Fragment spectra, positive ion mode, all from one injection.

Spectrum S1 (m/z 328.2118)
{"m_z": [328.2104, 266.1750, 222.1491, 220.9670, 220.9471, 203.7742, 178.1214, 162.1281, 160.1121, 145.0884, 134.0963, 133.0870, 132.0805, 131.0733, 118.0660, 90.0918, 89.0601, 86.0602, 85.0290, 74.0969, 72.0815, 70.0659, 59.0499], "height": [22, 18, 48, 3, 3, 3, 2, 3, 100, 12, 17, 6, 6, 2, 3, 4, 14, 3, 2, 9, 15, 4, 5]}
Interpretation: Ion formula C17H30NO5+; adduct and structure open. Likely class: Benzene and substituted derivatives. Observed at 3.1 min.
Peak assignments: 328.2104 C17H30NO5+ (precursor); 266.1750 C15H24NO3+ (C2H6O2 lost); 222.1491 C13H20NO2+; 160.1121 C11H14N+; 145.0884 C10H11N+•; 134.0963 C9H12N+; 132.0805 C9H10N+; 74.0969 C4H12N+; 72.0815 C4H10N+; 59.0499 C3H7O+

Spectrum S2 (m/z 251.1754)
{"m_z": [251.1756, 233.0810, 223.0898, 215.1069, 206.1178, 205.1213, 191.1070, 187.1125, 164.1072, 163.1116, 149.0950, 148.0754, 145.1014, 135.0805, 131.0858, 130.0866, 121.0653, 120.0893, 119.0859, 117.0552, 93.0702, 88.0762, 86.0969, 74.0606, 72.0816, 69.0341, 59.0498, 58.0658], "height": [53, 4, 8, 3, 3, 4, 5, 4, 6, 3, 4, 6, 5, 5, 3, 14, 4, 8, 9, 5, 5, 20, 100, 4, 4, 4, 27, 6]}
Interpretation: C14H23N2O2+; most likely C14H22N2O2 as [M+H]+. No structure assigned. Observed at 3.1 min.
Peak assignments: 251.1756 C14H23N2O2+ (precursor); 191.1070 C12H15O2+ (C2H8N2 lost); 187.1125 C13H15O+ (CH8N2O lost); 164.1072 C10H14NO+ (C4H9NO lost); 148.0754 C9H10NO+; 145.1014 C11H13+; 135.0805 C9H11O+; 130.0866 C6H12NO2+; 119.0859 C9H11+; 93.0702 C7H9+; 88.0762 C4H10NO+; 86.0969 C5H12N+; 69.0341 C4H5O+; 59.0498 C3H7O+; 58.0658 C3H8N+
Ranked candidates for C14H22N2O2 [M+H]+: Lidocaine-N-Oxide, CC[N+]([O-])(CC)CC(=O)Nc1c(C)cccc1C, p=0.44; 3-Hydroxylidocaine, CCN(CC)CC(=O)Nc1c(C)ccc(O)c1C, p=0.03; none of these, p=0.53

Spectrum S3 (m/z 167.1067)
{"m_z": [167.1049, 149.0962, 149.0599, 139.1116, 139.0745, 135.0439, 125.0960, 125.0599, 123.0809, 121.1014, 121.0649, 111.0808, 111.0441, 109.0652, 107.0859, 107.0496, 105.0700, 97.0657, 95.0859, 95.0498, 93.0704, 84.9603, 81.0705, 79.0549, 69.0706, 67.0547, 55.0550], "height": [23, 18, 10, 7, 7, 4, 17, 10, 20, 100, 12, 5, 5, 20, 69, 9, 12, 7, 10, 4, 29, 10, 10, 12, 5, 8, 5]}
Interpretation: C10H15O2+; most likely C10H14O2 as [M+H]+. No structure assigned. Observed at 3.2 min.
Peak assignments: 149.0962 C10H13O+ (H2O lost); 139.1116 C9H15O+ (CO lost); 125.0960 C8H13O+ (C2H2O lost); 125.0599 C7H9O2+ (C3H6 lost); 123.0809 C8H11O+ (C2H4O lost); 121.1014 C9H13+ (CH2O2 lost); 121.0649 C8H9O+ (C2H6O lost); 111.0808 C7H11O+ (C3H4O lost); 111.0441 C6H7O2+ (C4H8 lost); 109.0652 C7H9O+ (C3H6O lost); 107.0859 C8H11+ (C2H4O2 lost); 107.0496 C7H7O+ (C3H8O lost); 105.0700 C8H9+ (C2H6O2 lost); 97.0657 C6H9O+ (C4H6O lost); 95.0859 C7H11+ (C3H4O2 lost); 95.0498 C6H7O+ (C4H8O lost); 93.0704 C7H9+ (C3H6O2 lost); 81.0705 C6H9+ (C4H6O2 lost); 79.0549 C6H7+ (C4H8O2 lost); 69.0706 C5H9+ (C5H6O2 lost); 67.0547 C5H7+; 55.0550 C4H7+

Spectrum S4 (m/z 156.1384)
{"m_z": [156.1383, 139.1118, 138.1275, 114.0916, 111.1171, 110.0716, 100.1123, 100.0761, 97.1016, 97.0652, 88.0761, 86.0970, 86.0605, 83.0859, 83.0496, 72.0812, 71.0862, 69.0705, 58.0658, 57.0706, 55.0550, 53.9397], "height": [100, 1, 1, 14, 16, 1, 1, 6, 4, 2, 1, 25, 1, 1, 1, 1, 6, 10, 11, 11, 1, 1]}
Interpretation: Ion formula C9H18NO+; adduct and structure open. Observed at 3.2 min.
Peak assignments: 156.1383 C9H18NO+ (precursor); 139.1118 C9H15O+ (NH3 lost); 114.0916 C6H12NO+ (C3H6 lost); 111.1171 C8H15+ (CH3NO lost); 100.1123 C6H14N+ (C3H4O lost); 100.0761 C5H10NO+ (C4H8 lost); 97.1016 C7H13+ (C2H5NO lost); 97.0652 C6H9O+ (C3H9N lost); 88.0761 C4H10NO+ (C5H8 lost); 86.0970 C5H12N+ (C4H6O lost); 86.0605 C4H8NO+ (C5H10 lost); 83.0859 C6H11+ (C3H7NO lost); 72.0812 C4H10N+ (C5H8O lost); 71.0862 C5H11+ (C4H7NO lost); 69.0705 C5H9+ (C4H9NO lost); 58.0658 C3H8N+ (C6H10O lost); 57.0706 C4H9+ (C5H9NO lost)

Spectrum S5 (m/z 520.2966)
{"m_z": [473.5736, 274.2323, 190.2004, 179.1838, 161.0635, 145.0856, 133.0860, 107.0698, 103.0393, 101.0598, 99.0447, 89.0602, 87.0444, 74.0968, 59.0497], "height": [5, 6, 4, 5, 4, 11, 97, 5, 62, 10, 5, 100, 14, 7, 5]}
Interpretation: C21H46NO13+; most likely C21H42O13 as [M+NH4]+. No structure assigned. Observed at 3.2 min.
Peak assignments: 145.0856 C7H13O3+; 133.0860 C6H13O3+; 107.0698 C4H11O3+; 103.0393 C4H7O3+; 101.0598 C5H9O2+; 99.0447 C5H7O2+; 89.0602 C4H9O2+; 87.0444 C4H7O2+; 59.0497 C3H7O+

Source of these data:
Source given for the study: environmental samples
Instrument: Q Exactive HF
Preparation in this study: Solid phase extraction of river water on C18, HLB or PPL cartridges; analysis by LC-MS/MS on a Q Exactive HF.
Extract: HLB solid phase extraction
Material: river water dissolved organic matter
Data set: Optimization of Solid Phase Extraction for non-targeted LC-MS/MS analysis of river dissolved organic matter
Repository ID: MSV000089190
